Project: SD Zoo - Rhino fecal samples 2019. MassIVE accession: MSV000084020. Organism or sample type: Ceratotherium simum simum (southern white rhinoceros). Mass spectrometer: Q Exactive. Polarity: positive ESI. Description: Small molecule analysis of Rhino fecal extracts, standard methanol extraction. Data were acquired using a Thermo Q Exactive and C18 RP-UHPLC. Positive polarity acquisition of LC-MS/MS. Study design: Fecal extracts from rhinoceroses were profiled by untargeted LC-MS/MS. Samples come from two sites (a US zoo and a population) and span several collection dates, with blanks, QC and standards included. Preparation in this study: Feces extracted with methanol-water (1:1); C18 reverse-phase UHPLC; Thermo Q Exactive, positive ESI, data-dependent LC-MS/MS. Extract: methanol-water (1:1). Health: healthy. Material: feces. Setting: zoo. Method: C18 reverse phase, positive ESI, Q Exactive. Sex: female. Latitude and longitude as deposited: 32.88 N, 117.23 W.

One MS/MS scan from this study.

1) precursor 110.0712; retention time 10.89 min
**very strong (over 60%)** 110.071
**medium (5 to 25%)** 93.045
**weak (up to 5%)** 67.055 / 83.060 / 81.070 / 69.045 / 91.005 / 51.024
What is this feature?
The ion is C5H8N3+. Estimated probability 1.00.
